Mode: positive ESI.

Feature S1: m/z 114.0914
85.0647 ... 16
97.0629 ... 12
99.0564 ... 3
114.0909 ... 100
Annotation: Ion formula C6H12NO+; adduct and structure open. RT = 1.0 min

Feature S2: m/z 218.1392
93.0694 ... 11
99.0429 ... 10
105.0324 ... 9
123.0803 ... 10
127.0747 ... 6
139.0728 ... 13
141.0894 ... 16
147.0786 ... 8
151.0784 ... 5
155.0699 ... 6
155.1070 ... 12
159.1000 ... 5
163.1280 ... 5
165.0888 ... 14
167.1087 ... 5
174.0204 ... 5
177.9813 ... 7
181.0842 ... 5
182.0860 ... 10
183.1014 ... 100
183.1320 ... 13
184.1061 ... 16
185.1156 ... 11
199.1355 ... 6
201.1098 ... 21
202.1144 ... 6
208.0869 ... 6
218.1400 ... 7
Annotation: Peaks explained: 183.1014 C10H15O3+, 155.1070 C9H15O2+, 93.0694 C7H9+. Ion formula C10H20NO4+; adduct and structure open. RT = 1.9 min

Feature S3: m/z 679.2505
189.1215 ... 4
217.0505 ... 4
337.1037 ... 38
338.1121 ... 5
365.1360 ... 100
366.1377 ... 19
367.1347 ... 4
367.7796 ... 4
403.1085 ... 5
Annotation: Not annotated. RT = 2.1 min

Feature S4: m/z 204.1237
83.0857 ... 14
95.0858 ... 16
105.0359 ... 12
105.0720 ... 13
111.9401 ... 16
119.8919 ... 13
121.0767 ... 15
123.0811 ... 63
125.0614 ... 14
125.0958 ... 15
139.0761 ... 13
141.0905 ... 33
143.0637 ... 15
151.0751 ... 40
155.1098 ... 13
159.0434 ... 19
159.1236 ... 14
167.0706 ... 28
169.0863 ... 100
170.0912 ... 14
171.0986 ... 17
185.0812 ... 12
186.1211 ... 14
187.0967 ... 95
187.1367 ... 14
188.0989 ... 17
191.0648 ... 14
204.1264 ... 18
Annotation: Assigned ions: 187.0967 C9H15O4+, 169.0863 C9H13O3+, 151.0751 C9H11O2+, 123.0811 C8H11O+. Ion formula C9H18NO4+; adduct and structure open. RT = 2.2 min

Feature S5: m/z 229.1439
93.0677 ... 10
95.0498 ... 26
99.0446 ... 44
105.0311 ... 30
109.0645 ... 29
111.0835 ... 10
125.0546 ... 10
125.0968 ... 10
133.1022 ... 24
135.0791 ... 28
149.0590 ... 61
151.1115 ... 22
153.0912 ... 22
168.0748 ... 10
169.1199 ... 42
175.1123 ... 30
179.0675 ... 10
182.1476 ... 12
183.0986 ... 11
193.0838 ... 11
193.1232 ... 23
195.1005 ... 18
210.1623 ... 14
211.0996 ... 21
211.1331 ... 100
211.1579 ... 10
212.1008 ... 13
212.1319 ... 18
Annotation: Fragments: 211.1331 C12H19O3+, 175.1123 C12H15O+, 149.0590 C9H9O2+, 109.0645 C7H9O+, 99.0446 C5H7O2+, 95.0498 C6H7O+. Ion C12H21O4+, likely [M+H]+ of C12H20O4; structure open. RT = 2.3 min

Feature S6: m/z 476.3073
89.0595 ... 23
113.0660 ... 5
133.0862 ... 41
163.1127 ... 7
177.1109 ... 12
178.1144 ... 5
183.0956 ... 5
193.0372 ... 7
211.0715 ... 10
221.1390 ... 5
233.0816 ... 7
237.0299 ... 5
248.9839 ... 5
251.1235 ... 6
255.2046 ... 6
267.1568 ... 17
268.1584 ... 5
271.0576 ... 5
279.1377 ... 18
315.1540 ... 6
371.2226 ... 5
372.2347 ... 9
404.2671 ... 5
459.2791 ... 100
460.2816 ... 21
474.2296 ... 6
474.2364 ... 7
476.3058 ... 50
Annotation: decaethylene glycol, OCCOCCOCCOCCOCCOCCOCCOCCOCCOCCO; C20H42O11, [M+NH4]+. No standard was run. RT = 2.7 min.
Candidates for C20H42O11 [M+NH4]+, with the chance of each: 0.99 decaethylene glycol, OCCOCCOCCOCCOCCOCCOCCOCCOCCOCCO; 0.01 not listed

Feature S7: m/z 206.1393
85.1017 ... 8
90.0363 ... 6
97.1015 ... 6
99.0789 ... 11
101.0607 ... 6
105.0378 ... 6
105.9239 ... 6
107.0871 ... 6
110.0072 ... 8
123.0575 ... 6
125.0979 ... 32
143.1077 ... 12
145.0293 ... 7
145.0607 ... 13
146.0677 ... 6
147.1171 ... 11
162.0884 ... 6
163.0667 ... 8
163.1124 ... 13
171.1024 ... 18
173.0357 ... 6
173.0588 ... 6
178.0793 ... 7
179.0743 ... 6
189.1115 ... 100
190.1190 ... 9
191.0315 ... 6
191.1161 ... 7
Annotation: Fragment formulas: 189.1115 C9H17O4+, 171.1024 C9H15O3+, 97.1015 C7H13+, 85.1017 C6H13+. Ion formula C9H20NO4+; adduct and structure open. RT = 3.2 min

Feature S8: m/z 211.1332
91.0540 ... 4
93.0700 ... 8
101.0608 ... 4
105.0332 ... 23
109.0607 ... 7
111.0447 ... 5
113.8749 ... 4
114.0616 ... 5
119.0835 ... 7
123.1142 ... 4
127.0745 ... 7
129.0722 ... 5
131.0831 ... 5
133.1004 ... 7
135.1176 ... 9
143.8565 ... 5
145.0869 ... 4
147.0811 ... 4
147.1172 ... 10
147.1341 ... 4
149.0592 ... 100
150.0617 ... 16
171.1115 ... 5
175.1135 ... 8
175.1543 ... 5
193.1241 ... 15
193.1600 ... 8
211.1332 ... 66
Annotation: Fragments: 149.0592 C9H9O2+, 147.1172 C11H15+, 135.1176 C10H15+, 133.1004 C10H13+, 105.0332 C7H5O+, 93.0700 C7H9+. Ion formula C12H19O3+; adduct and structure open. RT = 4.5 min

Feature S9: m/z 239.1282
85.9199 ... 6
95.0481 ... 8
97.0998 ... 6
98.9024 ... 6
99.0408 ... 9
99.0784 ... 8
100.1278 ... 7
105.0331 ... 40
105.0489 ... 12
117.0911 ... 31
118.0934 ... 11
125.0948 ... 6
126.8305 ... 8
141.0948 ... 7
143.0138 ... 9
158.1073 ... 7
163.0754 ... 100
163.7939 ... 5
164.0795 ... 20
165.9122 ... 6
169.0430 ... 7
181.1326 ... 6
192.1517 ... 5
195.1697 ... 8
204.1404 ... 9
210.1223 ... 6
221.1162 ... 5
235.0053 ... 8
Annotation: Fragment formulas: 163.0754 C10H11O2+, 105.0331 C7H5O+. Ion C13H19O4+, likely [M+H]+ of C13H18O4; structure open. RT = 5.2 min.
Candidates for C13H18O4 [M+H]+, with the chance of each: 0.38 1-(2-hydroxypropoxy)propan-2-yl benzoate, CC(O)COCC(C)OC(=O)c1ccccc1; 0.08 1-(1-hydroxypropan-2-yloxy)propan-2-yl benzoate, CC(CO)OCC(C)OC(=O)c1ccccc1; 0.54 not listed

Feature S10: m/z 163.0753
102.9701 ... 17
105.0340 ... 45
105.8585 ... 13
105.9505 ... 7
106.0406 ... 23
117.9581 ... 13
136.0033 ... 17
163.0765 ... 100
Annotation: Ion formula C10H11O2+; adduct and structure open. May be an in-source fragment. RT = 5.8 min

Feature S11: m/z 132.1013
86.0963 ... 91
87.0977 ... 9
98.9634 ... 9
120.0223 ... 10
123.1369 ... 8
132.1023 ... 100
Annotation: Ion C6H14NO2+, likely [M+H]+ of C6H13NO2; structure open. RT = 7.3 min.
Candidates for C6H13NO2 [M+H]+, with the chance of each: 0.41 Leucine, CC(C)CC(N)C(=O)O; 0.08 Isoleucine, CCC(C)C(N)C(=O)O; 0.51 not listed

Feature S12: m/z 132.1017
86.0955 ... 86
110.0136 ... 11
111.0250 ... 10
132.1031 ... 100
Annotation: Ion C6H14NO2+, likely [M+H]+ of C6H13NO2; structure open. RT = 8.6 min.
Candidates for C6H13NO2 [M+H]+, with the chance of each: 0.26 Isoleucine, CCC(C)C(N)C(=O)O; 0.04 Leucine, CC(C)CC(N)C(=O)O; 0.70 not listed

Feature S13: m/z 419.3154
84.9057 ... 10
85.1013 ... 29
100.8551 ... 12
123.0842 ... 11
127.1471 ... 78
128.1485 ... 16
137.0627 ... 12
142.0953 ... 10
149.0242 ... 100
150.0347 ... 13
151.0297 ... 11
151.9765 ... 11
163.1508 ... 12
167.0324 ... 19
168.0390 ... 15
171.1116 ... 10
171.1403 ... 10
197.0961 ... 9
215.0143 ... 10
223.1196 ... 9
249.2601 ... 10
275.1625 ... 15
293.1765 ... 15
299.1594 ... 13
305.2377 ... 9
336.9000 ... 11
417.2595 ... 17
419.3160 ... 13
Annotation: Assigned ions: 149.0242 C8H5O3+, 127.1471 C9H19+. Ion formula C26H43O4+; adduct and structure open. RT = 8.8 min.
Candidates for C26H42O4 [M+H]+, with the chance of each: 0.15 Diisononyl phthalate, CC(C)CCCCCCOC(=O)c1ccccc1C(=O)OCCCCCCC(C)C; 0.05 Octyl decyl phthalate, CCCCCCCCCCOC(=O)c1ccccc1C(=O)OCCCCCCCC; 0.04 Bis(3,5,5-trimethylhexyl) phthalate, CC(CCOC(=O)c1ccccc1C(=O)OCCC(C)CC(C)(C)C)CC(C)(C)C; 0.04 bis(4,6-dimethylheptan-2-yl) benzene-1,2-dicarboxylate, CC(C)CC(C)CC(C)OC(=O)c1ccccc1C(=O)OC(C)CC(C)CC(C)C; 0.72 not listed

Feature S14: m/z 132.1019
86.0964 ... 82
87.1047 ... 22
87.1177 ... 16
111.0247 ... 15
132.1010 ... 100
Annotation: Ion C6H14NO2+, likely [M+H]+ of C6H13NO2; structure open. RT = 9.8 min.
Candidates for C6H13NO2 [M+H]+, with the chance of each: 0.24 Isoleucine, CCC(C)C(N)C(=O)O; 0.04 Leucine, CC(C)CC(N)C(=O)O; 0.72 not listed

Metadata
Sample origin: Homo sapiens
MS platform: maXis
Preparation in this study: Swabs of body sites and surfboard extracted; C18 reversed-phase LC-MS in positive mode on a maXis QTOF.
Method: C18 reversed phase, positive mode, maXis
Material: skin swab: Foot
Data set: Surferbiome Ireland
